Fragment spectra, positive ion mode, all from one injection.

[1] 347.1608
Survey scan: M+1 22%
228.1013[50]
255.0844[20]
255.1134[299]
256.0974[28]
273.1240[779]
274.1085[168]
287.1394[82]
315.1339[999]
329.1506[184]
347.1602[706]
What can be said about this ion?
The ion is C18H23N2O5+. Estimated probability 0.99. Observed at 81 s. Energy setting: 30.
Peak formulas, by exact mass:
  347.1602 precursor
  329.1506 C18H21N2O4+
  315.1339 C17H19N2O4+
  287.1394 C16H19N2O3+
  274.1085 C15H16NO4+
  273.1240 C15H17N2O3+
  255.1134 C15H15N2O2+

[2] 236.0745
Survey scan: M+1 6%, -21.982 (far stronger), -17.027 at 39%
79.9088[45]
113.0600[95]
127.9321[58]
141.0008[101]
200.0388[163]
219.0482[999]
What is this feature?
The ion is C12H14NO2S+. Estimated probability 1.00. Observed at 67 s. Energy setting: 30.
Peak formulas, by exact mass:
  219.0482 C12H11O2S+
  141.0008 C6H5O2S+
  113.0600 C6H9O2+

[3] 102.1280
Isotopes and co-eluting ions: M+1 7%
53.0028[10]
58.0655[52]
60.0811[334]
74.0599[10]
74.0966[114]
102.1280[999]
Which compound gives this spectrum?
The ion is C6H16N+. Likely class: Organonitrogen compounds. Estimated probability 1.00. Observed at 72 s. Energy setting: 30.
Peak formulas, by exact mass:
  102.1280 precursor
  74.0966 C4H12N+
  60.0811 C3H10N+
  58.0655 C3H8N+

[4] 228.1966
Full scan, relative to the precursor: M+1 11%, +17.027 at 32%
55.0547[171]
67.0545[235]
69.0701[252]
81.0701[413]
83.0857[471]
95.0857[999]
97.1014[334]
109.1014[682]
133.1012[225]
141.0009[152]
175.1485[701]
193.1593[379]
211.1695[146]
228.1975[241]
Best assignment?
The ion is C13H26NO2+. Estimated probability 1.00. Observed at 72 s. Energy setting: 30.
Peak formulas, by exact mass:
  228.1975 precursor
  211.1695 C13H23O2+
  193.1593 C13H21O+
  175.1485 C13H19+
  133.1012 C10H13+
  109.1014 C8H13+
  97.1014 C7H13+
  95.0857 C7H11+
  83.0857 C6H11+
  81.0701 C6H9+
  69.0701 C5H9+
  67.0545 C5H7+
  55.0547 C4H7+

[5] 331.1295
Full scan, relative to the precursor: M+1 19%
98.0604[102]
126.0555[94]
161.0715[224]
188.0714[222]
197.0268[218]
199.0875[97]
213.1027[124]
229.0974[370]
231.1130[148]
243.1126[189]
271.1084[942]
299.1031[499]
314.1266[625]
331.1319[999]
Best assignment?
Unknown. Observed at 69 s. Energy setting: 30.

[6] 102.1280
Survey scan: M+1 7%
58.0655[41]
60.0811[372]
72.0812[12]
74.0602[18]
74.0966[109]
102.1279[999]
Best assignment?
The ion is C6H16N+. Estimated probability 1.00. Observed at 62 s. Energy setting: 30.
Peak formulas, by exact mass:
  102.1279 precursor
  74.0966 C4H12N+
  60.0811 C3H10N+
  58.0655 C3H8N+

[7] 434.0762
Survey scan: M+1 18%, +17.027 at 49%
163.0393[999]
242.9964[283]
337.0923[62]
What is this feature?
The ion is C16H20NO11S+. Estimated probability 0.95. Observed at 78 s. Energy setting: 30.
Peak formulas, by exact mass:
  337.0923 C16H17O8+
  242.9964 C9H7O6S+
  163.0393 C9H7O3+

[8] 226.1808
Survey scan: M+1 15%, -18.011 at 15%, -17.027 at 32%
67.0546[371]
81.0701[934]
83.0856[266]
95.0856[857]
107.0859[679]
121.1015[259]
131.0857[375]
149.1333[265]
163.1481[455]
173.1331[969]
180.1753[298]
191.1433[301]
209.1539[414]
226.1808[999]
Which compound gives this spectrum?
The ion is C13H24NO2+. Estimated probability 1.00. Observed at 71 s. Energy setting: 30.
Peak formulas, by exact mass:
  226.1808 precursor
  209.1539 C13H21O2+
  191.1433 C13H19O+
  180.1753 C12H22N+
  173.1331 C13H17+
  163.1481 C12H19+
  149.1333 C11H17+
  131.0857 C10H11+
  121.1015 C9H13+
  107.0859 C8H11+
  95.0856 C7H11+
  83.0856 C6H11+
  81.0701 C6H9+
  67.0546 C5H7+

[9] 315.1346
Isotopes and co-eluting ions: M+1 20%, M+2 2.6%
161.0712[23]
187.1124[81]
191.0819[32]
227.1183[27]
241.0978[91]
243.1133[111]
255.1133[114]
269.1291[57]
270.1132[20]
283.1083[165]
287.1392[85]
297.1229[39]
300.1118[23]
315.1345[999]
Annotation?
The ion is C17H19N2O4+. Estimated probability 1.00. Observed at 69 s. Energy setting: 30.
Peak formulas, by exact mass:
  315.1345 precursor
  300.1118 C16H16N2O4+•
  287.1392 C16H19N2O3+
  283.1083 C16H15N2O3+
  270.1132 C16H16NO3+
  269.1291 C16H17N2O2+
  255.1133 C15H15N2O2+
  243.1133 C14H15N2O2+
  241.0978 C14H13N2O2+
  227.1183 C14H15N2O+
  191.0819 C10H11N2O2+
  187.1124 C13H15O+
  161.0712 C9H9N2O+

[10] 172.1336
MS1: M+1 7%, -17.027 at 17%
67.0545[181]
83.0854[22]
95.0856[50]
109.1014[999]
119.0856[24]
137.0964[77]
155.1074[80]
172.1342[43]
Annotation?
C9H18NO2+; most likely C9H14O2 as [M+NH4]+. No structure assigned. Estimated probability 0.81. Observed at 77 s. Energy setting: 30.
Peak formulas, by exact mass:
  172.1342 precursor
  155.1074 C9H15O2+
  137.0964 C9H13O+
  109.1014 C8H13+
  95.0856 C7H11+
  67.0545 C5H7+

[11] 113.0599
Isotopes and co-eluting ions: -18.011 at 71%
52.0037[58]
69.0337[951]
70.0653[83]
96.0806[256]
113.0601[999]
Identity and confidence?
The ion is C6H9O2+. Estimated probability 1.00. Observed at 69 s. Energy setting: 30.
Peak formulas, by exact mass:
  113.0601 precursor
  69.0337 C4H5O+
Ranked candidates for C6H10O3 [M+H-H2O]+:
  42% (Hydroxyethyl)methacrylate, C=C(C)C(=O)OCCO
  4% 2-hydroxyethyl but-2-enoate, CC=CC(=O)OCCO
  54% something else

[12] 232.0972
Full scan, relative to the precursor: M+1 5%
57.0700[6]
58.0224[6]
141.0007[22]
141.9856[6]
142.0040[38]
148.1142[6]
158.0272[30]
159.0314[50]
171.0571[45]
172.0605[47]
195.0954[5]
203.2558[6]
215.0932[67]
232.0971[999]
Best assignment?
Not annotated. Observed at 75 s. Energy setting: 30.

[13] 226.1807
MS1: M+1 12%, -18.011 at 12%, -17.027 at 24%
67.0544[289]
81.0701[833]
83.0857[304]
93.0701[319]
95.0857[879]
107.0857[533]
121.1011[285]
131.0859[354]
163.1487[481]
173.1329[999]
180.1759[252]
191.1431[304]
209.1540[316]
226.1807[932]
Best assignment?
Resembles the [M+H-H2O]+ spectrum of Brassylic acid (O=C(O)CCCCCCCCCCCC(=O)O, m/z 227.1642); the precursor differs by +HN -O. That gives C13H24NO2+. Likely change: O replaced by NH (such as acid to amide). The scaffold is a hypothesis. Observed at 65 s. Energy setting: 30.
Peak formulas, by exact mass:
  226.1807 precursor
  209.1540 C13H21O2+
  191.1431 C13H19O+
  180.1759 C12H22N+
  173.1329 C13H17+
  163.1487 C12H19+
  131.0859 C10H11+
  121.1011 C9H13+
  107.0857 C8H11+
  95.0857 C7H11+
  93.0701 C7H9+
  83.0857 C6H11+
  81.0701 C6H9+

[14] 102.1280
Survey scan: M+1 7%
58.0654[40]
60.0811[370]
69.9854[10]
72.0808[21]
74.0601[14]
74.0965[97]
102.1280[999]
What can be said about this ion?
The ion is C6H16N+. Estimated probability 1.00. Observed at 65 s. Energy setting: 30.
Peak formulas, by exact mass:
  102.1280 precursor
  74.0965 C4H12N+
  72.0808 C4H10N+
  60.0811 C3H10N+
  58.0654 C3H8N+

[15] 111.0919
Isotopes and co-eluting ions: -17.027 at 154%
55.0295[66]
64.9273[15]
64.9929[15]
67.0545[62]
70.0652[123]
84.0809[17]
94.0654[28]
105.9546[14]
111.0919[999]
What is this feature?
The ion is C6H11N2+. Estimated probability 1.00. Observed at 76 s. Energy setting: 30.
Peak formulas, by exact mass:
  111.0919 precursor
  94.0654 C6H8N+
  84.0809 C5H10N+
  70.0652 C4H8N+
  67.0545 C5H7+
  55.0295 C2H3N2+

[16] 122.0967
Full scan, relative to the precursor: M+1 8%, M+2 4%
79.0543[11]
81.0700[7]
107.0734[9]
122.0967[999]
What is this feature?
The ion is C8H12N+. Estimated probability 1.00. Observed at 63 s. Energy setting: 30.
Peak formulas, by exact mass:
  122.0967 precursor
  107.0734 C7H9N+•
  81.0700 C6H9+
  79.0543 C6H7+

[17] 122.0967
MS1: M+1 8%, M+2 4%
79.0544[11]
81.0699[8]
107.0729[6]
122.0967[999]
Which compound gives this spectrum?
The ion is C8H12N+. Estimated probability 1.00. Observed at 70 s. Energy setting: 30.
Peak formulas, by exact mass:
  122.0967 precursor
  107.0729 C7H9N+•
  81.0699 C6H9+
  79.0544 C6H7+

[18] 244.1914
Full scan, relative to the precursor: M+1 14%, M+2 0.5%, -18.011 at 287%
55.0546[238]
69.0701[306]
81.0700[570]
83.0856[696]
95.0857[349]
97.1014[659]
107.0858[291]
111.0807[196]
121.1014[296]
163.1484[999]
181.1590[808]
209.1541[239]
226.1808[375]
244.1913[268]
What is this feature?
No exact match. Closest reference: Brassylic acid, O=C(O)CCCCCCCCCCCC(=O)O ([M+H]+ 245.1747), shifted by -0.9840 (+HN -O). Formula C13H25NO3, [M+H]+. Suggests O replaced by NH (such as acid to amide). Observed at 62 s. Energy setting: 30.
Peak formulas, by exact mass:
  244.1913 precursor
  226.1808 C13H24NO2+
  209.1541 C13H21O2+
  181.1590 C12H21O+
  163.1484 C12H19+
  121.1014 C9H13+
  111.0807 C7H11O+
  107.0858 C8H11+
  97.1014 C7H13+
  95.0857 C7H11+
  83.0856 C6H11+
  81.0700 C6H9+
  69.0701 C5H9+
  55.0546 C4H7+

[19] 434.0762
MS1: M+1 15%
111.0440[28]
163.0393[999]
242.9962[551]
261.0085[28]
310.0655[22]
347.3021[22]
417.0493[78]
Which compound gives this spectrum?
C16H20NO11S+; most likely C16H16O11S as [M+NH4]+. No structure assigned. Estimated probability 0.94. Observed at 82 s. Energy setting: 30.
Peak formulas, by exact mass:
  417.0493 C16H17O11S+
  242.9962 C9H7O6S+
  163.0393 C9H7O3+

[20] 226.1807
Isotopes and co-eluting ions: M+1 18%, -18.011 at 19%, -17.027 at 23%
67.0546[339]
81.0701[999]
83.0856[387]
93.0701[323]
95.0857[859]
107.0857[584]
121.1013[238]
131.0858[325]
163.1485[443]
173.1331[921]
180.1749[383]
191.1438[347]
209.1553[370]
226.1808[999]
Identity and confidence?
The ion is C13H24NO2+. Estimated probability 1.00. Observed at 75 s. Energy setting: 30.
Peak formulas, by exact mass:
  226.1808 precursor
  191.1438 C13H19O+
  180.1749 C12H22N+
  173.1331 C13H17+
  163.1485 C12H19+
  131.0858 C10H11+
  121.1013 C9H13+
  107.0857 C8H11+
  95.0857 C7H11+
  93.0701 C7H9+
  83.0856 C6H11+
  81.0701 C6H9+
  67.0546 C5H7+

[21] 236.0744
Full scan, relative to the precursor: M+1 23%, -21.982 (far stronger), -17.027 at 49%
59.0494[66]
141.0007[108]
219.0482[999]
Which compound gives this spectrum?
[M+NH4]+ of C12H10O2S: Diphenylsulfone, O=S(=O)(c1ccccc1)c1ccccc1, or an isomer much like it. Estimated probability 0.90. Observed at 76 s. Energy setting: 30.
Peak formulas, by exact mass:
  219.0482 C12H11O2S+
  141.0007 C6H5O2S+
  59.0494 C3H7O+
Ranked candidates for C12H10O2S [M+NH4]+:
  47% Diphenylsulfone, O=S(=O)(c1ccccc1)c1ccccc1
  53% something else

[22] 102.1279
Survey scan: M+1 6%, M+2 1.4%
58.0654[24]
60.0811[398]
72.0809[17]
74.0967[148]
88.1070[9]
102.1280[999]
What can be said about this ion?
The ion is C6H16N+. Estimated probability 1.00. Observed at 82 s. Energy setting: 30.
Peak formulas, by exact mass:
  102.1280 precursor
  74.0967 C4H12N+
  72.0809 C4H10N+
  60.0811 C3H10N+
  58.0654 C3H8N+

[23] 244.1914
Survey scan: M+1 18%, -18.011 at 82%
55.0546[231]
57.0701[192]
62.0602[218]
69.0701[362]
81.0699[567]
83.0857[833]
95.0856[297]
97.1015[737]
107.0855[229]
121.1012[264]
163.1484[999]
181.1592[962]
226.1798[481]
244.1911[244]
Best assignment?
The ion is C13H26NO3+. Estimated probability 1.00. Observed at 68 s. Energy setting: 30.
Peak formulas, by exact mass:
  244.1911 precursor
  226.1798 C13H24NO2+
  181.1592 C12H21O+
  163.1484 C12H19+
  121.1012 C9H13+
  107.0855 C8H11+
  97.1015 C7H13+
  95.0856 C7H11+
  83.0857 C6H11+
  81.0699 C6H9+
  69.0701 C5H9+
  62.0602 C2H8NO+
  57.0701 C4H9+
  55.0546 C4H7+

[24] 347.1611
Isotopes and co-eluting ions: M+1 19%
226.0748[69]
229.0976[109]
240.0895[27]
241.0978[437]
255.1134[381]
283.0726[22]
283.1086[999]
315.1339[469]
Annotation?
C18H23N2O5+; most likely C18H22N2O5 as [M+H]+. No structure assigned. Estimated probability 0.97. Observed at 74 s. Energy setting: 30.
Peak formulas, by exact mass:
  315.1339 C17H19N2O4+
  283.1086 C16H15N2O3+
  255.1134 C15H15N2O2+
  241.0978 C14H13N2O2+
  229.0976 C13H13N2O2+

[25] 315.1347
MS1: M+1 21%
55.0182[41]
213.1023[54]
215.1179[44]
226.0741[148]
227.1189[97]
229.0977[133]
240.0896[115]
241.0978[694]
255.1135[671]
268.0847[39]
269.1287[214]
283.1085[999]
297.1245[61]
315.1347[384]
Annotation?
The ion is C17H19N2O4+. Estimated probability 1.00. Observed at 73 s. Energy setting: 30.
Peak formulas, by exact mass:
  315.1347 precursor
  297.1245 C17H17N2O3+
  283.1085 C16H15N2O3+
  269.1287 C16H17N2O2+
  255.1135 C15H15N2O2+
  241.0978 C14H13N2O2+
  240.0896 C14H12N2O2+•
  229.0977 C13H13N2O2+
  227.1189 C14H15N2O+
  226.0741 C13H10N2O2+•
  215.1179 C13H15N2O+
  213.1023 C13H13N2O+
  55.0182 C3H3O+

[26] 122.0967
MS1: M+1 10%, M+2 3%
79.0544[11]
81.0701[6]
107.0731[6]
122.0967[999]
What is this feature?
The ion is C8H12N+. Estimated probability 1.00. Observed at 74 s. Energy setting: 30.
Peak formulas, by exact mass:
  122.0967 precursor
  107.0731 C7H9N+•
  81.0701 C6H9+
  79.0544 C6H7+

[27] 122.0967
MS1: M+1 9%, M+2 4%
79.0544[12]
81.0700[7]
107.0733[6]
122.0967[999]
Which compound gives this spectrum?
The ion is C8H12N+. Estimated probability 1.00. Observed at 80 s. Energy setting: 30.
Peak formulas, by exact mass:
  122.0967 precursor
  107.0733 C7H9N+•
  81.0700 C6H9+
  79.0544 C6H7+

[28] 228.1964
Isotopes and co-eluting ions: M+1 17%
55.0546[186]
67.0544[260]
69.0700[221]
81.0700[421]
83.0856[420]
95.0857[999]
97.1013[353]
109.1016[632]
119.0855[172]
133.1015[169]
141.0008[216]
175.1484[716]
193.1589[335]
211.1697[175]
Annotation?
The ion is C13H26NO2+. Likely class: Fatty Acyls. Estimated probability 1.00. Observed at 79 s. Energy setting: 30.
Peak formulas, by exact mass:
  211.1697 C13H23O2+
  193.1589 C13H21O+
  175.1484 C13H19+
  133.1015 C10H13+
  119.0855 C9H11+
  109.1016 C8H13+
  97.1013 C7H13+
  95.0857 C7H11+
  83.0856 C6H11+
  81.0700 C6H9+
  69.0700 C5H9+
  67.0544 C5H7+
  55.0546 C4H7+

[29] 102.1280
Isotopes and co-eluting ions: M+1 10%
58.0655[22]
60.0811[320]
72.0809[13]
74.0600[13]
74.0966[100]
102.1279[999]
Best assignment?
The ion is C6H16N+. Estimated probability 1.00. Observed at 78 s. Energy setting: 30.
Peak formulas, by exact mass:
  102.1279 precursor
  74.0966 C4H12N+
  72.0809 C4H10N+
  60.0811 C3H10N+
  58.0655 C3H8N+

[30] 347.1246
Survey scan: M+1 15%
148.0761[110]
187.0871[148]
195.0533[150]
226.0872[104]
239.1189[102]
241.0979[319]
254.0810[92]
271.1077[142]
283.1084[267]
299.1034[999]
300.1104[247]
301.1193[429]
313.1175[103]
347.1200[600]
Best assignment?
Not annotated. Observed at 76 s. Energy setting: 30.

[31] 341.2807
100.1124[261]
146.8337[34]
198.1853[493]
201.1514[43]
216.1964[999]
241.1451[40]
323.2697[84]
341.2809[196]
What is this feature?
[M+H]+ of C19H36N2O3: CUDA (internal standard), O=C(O)CCCCCCCCCCCNC(=O)NC1CCCCC1, or an isomer much like it. Estimated probability 0.93. Observed at 76 s. Energy setting: 30.
Peak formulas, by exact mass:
  341.2809 precursor
  323.2697 C19H35N2O2+
  216.1964 C12H26NO2+
  198.1853 C12H24NO+
  100.1124 C6H14N+
Ranked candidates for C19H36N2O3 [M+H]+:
  93% CUDA (internal standard), O=C(O)CCCCCCCCCCCNC(=O)NC1CCCCC1
  7% something else

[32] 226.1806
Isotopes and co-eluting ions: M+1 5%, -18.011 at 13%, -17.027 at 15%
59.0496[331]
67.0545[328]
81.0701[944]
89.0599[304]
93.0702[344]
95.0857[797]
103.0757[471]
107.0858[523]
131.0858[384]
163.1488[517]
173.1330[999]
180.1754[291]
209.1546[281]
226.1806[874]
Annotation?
The ion is C13H24NO2+. Estimated probability 1.00. Observed at 79 s. Energy setting: 30.
Peak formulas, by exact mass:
  226.1806 precursor
  209.1546 C13H21O2+
  180.1754 C12H22N+
  173.1330 C13H17+
  163.1488 C12H19+
  131.0858 C10H11+
  107.0858 C8H11+
  103.0757 C5H11O2+
  95.0857 C7H11+
  93.0702 C7H9+
  81.0701 C6H9+
  67.0545 C5H7+
  59.0496 C3H7O+

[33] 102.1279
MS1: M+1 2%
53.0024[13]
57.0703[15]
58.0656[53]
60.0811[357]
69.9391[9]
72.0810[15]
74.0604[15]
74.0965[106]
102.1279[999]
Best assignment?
The ion is C6H16N+. Estimated probability 1.00. Observed at 75 s. Energy setting: 30.
Peak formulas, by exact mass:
  102.1279 precursor
  74.0965 C4H12N+
  72.0810 C4H10N+
  60.0811 C3H10N+
  58.0656 C3H8N+
  57.0703 C4H9+

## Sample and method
Species: Homo sapiens
Acquired on: Thermo Q Exactive Plus Orbitrap
Material: jejunum lumen supernatant
Method: HILIC, positive mode
Time: time point 9
Sample: factor: Time point 9
Data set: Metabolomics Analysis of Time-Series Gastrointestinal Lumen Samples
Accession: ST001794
